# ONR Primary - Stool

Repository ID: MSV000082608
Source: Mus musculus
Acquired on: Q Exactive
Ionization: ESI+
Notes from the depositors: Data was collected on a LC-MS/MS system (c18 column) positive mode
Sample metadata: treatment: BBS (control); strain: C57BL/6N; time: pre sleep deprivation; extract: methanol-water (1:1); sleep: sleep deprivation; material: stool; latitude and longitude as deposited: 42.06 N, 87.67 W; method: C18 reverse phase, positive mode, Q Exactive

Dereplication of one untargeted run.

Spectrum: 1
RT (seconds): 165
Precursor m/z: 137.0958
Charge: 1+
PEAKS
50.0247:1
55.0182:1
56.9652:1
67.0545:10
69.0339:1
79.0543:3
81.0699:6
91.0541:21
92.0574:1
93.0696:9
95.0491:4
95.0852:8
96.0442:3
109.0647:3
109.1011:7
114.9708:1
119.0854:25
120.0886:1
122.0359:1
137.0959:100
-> Composition C9H13O+; not identified further.
Peak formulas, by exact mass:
  55.0182 C3H3O+ (C6H10 lost)
  67.0545 C5H7+ (C4H6O lost)
  79.0543 C6H7+ (C3H6O lost)
  81.0699 C6H9+ (C3H4O lost)
  91.0541 C7H7+ (C2H6O lost)
  93.0696 C7H9+ (C2H4O lost)
  95.0491 C6H7O+ (C3H6 lost)
  95.0852 C7H11+ (C2H2O lost)
  109.0647 C7H9O+ (C2H4 lost)
  109.1011 C8H13+ (CO lost)
  119.0854 C9H11+ (H2O lost)
  137.0959 C9H13O+ (precursor)

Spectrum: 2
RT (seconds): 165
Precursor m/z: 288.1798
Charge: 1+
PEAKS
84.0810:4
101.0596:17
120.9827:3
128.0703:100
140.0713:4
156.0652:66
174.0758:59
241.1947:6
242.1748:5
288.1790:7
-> C14H26NO5+; most likely C14H25NO5 as [M+H]+. No structure assigned. Likely class: Carboxylic acids and derivatives.
Peak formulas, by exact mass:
  101.0596 C5H9O2+
  128.0703 C6H10NO2+
  156.0652 C7H10NO3+
  174.0758 C7H12NO4+
  242.1748 C13H24NO3+ (CH2O2 lost)
  288.1790 C14H26NO5+ (precursor)

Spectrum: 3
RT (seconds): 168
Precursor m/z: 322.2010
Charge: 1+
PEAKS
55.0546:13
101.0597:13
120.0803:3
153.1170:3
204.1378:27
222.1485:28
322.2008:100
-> Composition C18H28NO4+; not identified further.
Peak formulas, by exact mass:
  55.0546 C4H7+
  101.0597 C5H9O2+
  120.0803 C8H10N+
  204.1378 C13H18NO+
  222.1485 C13H20NO2+
  322.2008 C18H28NO4+ (precursor)

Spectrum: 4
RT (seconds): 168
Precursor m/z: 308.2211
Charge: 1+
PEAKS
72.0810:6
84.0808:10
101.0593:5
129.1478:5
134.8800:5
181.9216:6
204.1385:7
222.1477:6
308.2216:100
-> Composition C18H30NO3+; not identified further.
Chance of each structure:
  Bisoprolol, CC(C)NCC(O)COc1ccc(COCCOC(C)C)cc1 as [M+H-H2O]+: 0.30
  CCC12CCC(=O)C1C1CCN(CC2)C12OCC(C)(C)CO2 as [M+H]+: 0.03
  something else: 0.67
Peak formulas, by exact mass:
  72.0810 C4H10N+
  84.0808 C5H10N+
  101.0593 C5H9O2+
  204.1385 C13H18NO+
  222.1477 C13H20NO2+ (C5H10O lost)
  308.2216 C18H30NO3+ (precursor)

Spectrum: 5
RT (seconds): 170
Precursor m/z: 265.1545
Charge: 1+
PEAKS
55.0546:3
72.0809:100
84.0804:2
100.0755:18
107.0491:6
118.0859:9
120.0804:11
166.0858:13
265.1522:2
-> C14H21N2O3+; most likely C14H20N2O3 as [M+H]+. No structure assigned.
Chance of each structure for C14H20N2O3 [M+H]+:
  Valylphenylalanine, CC(C)C(N)C(=O)NC(Cc1ccccc1)C(=O)O: 0.39
  something else: 0.61
Peak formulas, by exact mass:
  72.0809 C4H10N+
  100.0755 C5H10NO+
  107.0491 C7H7O+
  118.0859 C5H12NO2+
  120.0804 C8H10N+
  166.0858 C9H12NO2+ (C5H9NO lost)
  265.1522 C14H21N2O3+ (precursor)

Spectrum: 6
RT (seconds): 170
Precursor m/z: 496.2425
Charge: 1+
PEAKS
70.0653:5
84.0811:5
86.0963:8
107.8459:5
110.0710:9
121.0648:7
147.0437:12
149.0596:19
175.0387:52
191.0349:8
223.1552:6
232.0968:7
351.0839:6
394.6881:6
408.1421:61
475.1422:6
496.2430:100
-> C27H34N3O6+; most likely C27H33N3O6 as [M+H]+. No structure assigned.
Chance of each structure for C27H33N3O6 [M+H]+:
  COc1c2ccc(c1OC)Oc1cc(ccc1O)C=CC(=O)NCCCNCCCCNC(=O)C=C2: 0.09
  COc1ccc2cc1Oc1cc(cc(OC)c1O)C=CC(=O)NCCCCNCCCNC(=O)C=C2: 0.06
  COc1cc2ccc1Oc1cc(cc(OC)c1O)C=CC(=O)NCCCCNCCCNC(=O)C=C2 (in silico): 0.04
  COc1cc2ccc1Oc1cc(cc(OC)c1O)C=CC(=O)NCCCNCCCCNC(=O)C=C2 (in silico): 0.03
  something else: 0.78
Peak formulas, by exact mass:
  70.0653 C4H8N+
  84.0811 C5H10N+
  86.0963 C5H12N+
  110.0710 C5H8N3+
  121.0648 C8H9O+
  147.0437 C9H7O2+
  149.0596 C9H9O2+
  175.0387 C10H7O3+
  232.0968 C13H14NO3+
  351.0839 C18H13N3O5+•
  408.1421 C23H22NO6+ (C4H12N2 lost)
  496.2430 C27H34N3O6+ (precursor)

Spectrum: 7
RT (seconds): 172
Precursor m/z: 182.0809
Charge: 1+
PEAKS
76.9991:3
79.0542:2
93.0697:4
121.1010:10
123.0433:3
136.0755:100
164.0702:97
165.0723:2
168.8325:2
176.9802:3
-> C9H12NO3+; most likely C9H11NO3 as [M+H]+. No structure assigned.
Peak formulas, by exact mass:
  136.0755 C8H10NO+ (CH2O2 lost)
  164.0702 C9H10NO2+ (H2O lost)

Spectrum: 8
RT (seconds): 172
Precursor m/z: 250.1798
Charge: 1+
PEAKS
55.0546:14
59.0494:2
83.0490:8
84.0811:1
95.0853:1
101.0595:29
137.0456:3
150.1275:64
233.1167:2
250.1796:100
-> Composition C15H24NO2+; not identified further.
Peak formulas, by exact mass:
  55.0546 C4H7+
  83.0490 C5H7O+
  101.0595 C5H9O2+
  150.1275 C10H16N+
  250.1796 C15H24NO2+ (precursor)

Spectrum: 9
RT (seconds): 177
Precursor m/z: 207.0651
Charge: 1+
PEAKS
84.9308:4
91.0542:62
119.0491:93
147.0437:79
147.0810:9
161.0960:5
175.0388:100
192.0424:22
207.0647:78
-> Putatively Sinapic acid (C11H12O5, [M+H-H2O]+): COc1cc(C=CC(=O)O)cc(OC)c1O.
Peak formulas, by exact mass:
  91.0542 C7H7+ benzyl/tropylium
  119.0491 C8H7O+ (C3H4O3 lost)
  147.0437 C9H7O2+ coumaroyl acylium
  175.0388 C10H7O3+ (CH4O lost)
  207.0647 C11H11O4+ (precursor)

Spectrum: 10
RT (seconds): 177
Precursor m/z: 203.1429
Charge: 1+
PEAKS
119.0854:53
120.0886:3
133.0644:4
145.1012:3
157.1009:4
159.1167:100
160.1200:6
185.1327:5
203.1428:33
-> Composition C14H19O+; not identified further.
Peak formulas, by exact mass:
  119.0854 C9H11+ (C5H8O lost)
  133.0644 C9H9O+ (C5H10 lost)
  157.1009 C12H13+ (C2H6O lost)
  159.1167 C12H15+ (C2H4O lost)
  185.1327 C14H17+ (H2O lost)
  203.1428 C14H19O+ (precursor)

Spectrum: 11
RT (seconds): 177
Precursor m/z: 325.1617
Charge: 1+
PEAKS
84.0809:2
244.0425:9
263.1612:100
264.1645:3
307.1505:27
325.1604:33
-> C15H26NaO6+; most likely C15H26O6 as [M+Na]+. No structure assigned.
Peak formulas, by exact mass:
  263.1612 C14H24NaO3+ (CH2O3 lost)
  307.1505 C15H24NaO5+ (H2O lost)
  325.1604 C15H26NaO6+ (precursor)

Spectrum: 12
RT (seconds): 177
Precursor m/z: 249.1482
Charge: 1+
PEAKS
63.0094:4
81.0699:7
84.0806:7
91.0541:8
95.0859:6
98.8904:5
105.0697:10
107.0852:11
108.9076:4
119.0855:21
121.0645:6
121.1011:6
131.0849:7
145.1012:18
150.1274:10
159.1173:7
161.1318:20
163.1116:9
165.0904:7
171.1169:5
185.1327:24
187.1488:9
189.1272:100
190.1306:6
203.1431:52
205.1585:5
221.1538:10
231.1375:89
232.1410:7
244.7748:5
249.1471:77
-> Composition C15H21O3+; not identified further.
Peak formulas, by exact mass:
  81.0699 C6H9+
  91.0541 C7H7+
  95.0859 C7H11+
  105.0697 C8H9+
  107.0852 C8H11+
  119.0855 C9H11+
  121.0645 C8H9O+
  121.1011 C9H13+
  131.0849 C10H11+
  145.1012 C11H13+
  159.1173 C12H15+ (C3H6O3 lost)
  161.1318 C12H17+ (C3H4O3 lost)
  163.1116 C11H15O+ (C4H6O2 lost)
  165.0904 C10H13O2+ (C5H8O lost)
  171.1169 C13H15+ (C2H6O3 lost)
  185.1327 C14H17+ (CH2O2 + H2O lost)
  187.1488 C14H19+ (CH2O3 lost)
  189.1272 C13H17O+ (C2H4O2 lost)
  203.1431 C14H19O+ (CH2O2 lost)
  205.1585 C14H21O+ (CO2 lost)
  221.1538 C14H21O2+ (CO lost)
  231.1375 C15H19O2+ (H2O lost)
  249.1471 C15H21O3+ (precursor)

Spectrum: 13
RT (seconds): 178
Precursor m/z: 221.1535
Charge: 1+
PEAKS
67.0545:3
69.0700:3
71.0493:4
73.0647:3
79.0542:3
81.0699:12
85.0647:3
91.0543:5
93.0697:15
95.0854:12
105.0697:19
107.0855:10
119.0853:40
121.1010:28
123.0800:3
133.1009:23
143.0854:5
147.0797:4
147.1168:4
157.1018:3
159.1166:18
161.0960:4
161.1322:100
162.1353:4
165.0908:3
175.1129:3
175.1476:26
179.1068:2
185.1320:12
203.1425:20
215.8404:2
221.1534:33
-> C14H21O2+; most likely C14H20O2 as [M+H]+. No structure assigned.
Peak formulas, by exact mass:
  71.0493 C4H7O+
  81.0699 C6H9+
  91.0543 C7H7+
  93.0697 C7H9+
  95.0854 C7H11+
  105.0697 C8H9+
  107.0855 C8H11+
  119.0853 C9H11+
  121.1010 C9H13+
  133.1009 C10H13+ (C4H8O2 lost)
  143.0854 C11H11+ (C3H10O2 lost)
  147.1168 C11H15+ (C3H6O2 lost)
  159.1166 C12H15+ (C2H6O2 lost)
  161.1322 C12H17+ (C2H4O2 lost)
  175.1476 C13H19+ (CH2O2 lost)
  185.1320 C14H17+ (2 H2O lost)
  203.1425 C14H19O+ (H2O lost)
  221.1534 C14H21O2+ (precursor)

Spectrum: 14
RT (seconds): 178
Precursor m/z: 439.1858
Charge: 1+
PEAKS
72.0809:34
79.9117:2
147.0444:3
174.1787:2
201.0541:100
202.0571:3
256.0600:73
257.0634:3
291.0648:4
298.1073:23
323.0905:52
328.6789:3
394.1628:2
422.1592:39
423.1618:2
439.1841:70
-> Ion formula probably C24H27N2O6+.
Peak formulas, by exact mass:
  72.0809 C4H10N+
  201.0541 C12H9O3+
  256.0600 C14H10NO4+
  291.0648 C18H11O4+
  298.1073 C17H16NO4+
  323.0905 C19H15O5+
  422.1592 C24H24NO6+ (NH3 lost)
  439.1841 C24H27N2O6+ (precursor)

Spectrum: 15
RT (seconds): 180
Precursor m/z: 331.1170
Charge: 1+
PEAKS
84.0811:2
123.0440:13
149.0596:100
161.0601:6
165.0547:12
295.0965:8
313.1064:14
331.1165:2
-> C18H19O6+; most likely C18H18O6 as [M+H]+. No structure assigned. Likely class: Furanoid lignans.
Chance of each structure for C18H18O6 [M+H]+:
  3,4-bis[(3,4-dihydroxyphenyl)methyl]oxolan-2-one, O=C1OCC(Cc2ccc(O)c(O)c2)C1Cc1ccc(O)c(O)c1: 0.13
  O=C1OCC(Cc2cc(O)cc(O)c2)C1Cc1cc(O)cc(O)c1 (in silico): 0.06
  something else: 0.81
Peak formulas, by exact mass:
  123.0440 C7H7O2+
  149.0596 C9H9O2+
  161.0601 C10H9O2+
  165.0547 C9H9O3+
  295.0965 C18H15O4+ (2 H2O lost)
  313.1064 C18H17O5+ (H2O lost)
  331.1165 C18H19O6+ (precursor)

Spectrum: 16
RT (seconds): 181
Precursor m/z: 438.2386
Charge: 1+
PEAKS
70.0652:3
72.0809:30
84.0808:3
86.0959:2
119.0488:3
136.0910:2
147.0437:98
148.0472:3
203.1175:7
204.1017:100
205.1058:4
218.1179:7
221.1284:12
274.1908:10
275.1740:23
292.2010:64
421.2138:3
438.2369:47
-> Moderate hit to Dicoumaroyl Spermidine, O=C(C=Cc1ccc(O)cc1)NCCCCNCCCNC(=O)C=Cc1ccc(O)cc1; C25H31N3O4 as [M+H]+. The formula is firmer than the structure. Belongs to Benzene and substituted derivatives.
Peak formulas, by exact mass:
  72.0809 C4H10N+
  119.0488 C8H7O+
  147.0437 C9H7O2+
  203.1175 C12H15N2O+
  204.1017 C12H14NO2+
  221.1284 C12H17N2O2+
  274.1908 C16H24N3O+
  275.1740 C16H23N2O2+
  292.2010 C16H26N3O2+
  438.2369 C25H32N3O4+ (precursor)

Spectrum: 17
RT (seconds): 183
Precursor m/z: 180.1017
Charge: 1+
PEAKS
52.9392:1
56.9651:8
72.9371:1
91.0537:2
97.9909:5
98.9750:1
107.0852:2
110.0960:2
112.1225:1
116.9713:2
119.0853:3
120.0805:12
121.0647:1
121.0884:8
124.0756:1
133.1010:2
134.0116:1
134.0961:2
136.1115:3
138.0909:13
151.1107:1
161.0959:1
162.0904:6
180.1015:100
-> Composition C10H14NO2+; not identified further.
Peak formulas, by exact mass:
  91.0537 C7H7+ (C3H7NO2 lost)
  107.0852 C8H11+ (C2H3NO2 lost)
  110.0960 C7H12N+ (C3H2O2 lost)
  119.0853 C9H11+ (CH3NO2 lost)
  120.0805 C8H10N+ (C2H4O2 lost)
  121.0647 C8H9O+ (C2H5NO lost)
  121.0884 C8H11N+•
  124.0756 C7H10NO+ (C3H4O lost)
  134.0961 C9H12N+ (CH2O2 lost)
  136.1115 C9H14N+ (CO2 lost)
  138.0909 C8H12NO+ (C2H2O lost)
  162.0904 C10H12NO+ (H2O lost)
  180.1015 C10H14NO2+ (precursor)

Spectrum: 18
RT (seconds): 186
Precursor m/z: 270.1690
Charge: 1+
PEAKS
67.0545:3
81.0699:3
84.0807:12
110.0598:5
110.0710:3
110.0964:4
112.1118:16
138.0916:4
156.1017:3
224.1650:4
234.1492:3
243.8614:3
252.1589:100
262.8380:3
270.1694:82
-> Composition C14H24NO4+; not identified further.
Chance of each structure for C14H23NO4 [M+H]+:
  O=C(O)CCCCCCCC(=O)C=CC=NCCO: 0.14
  CCCCCCCC(O)=C1C(=O)C(CCO)N=C1O (in silico): 0.03
  something else: 0.83
Peak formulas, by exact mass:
  84.0807 C5H10N+
  110.0598 C6H8NO+
  110.0964 C7H12N+
  112.1118 C7H14N+
  138.0916 C8H12NO+
  252.1589 C14H22NO3+ (H2O lost)
  270.1694 C14H24NO4+ (precursor)
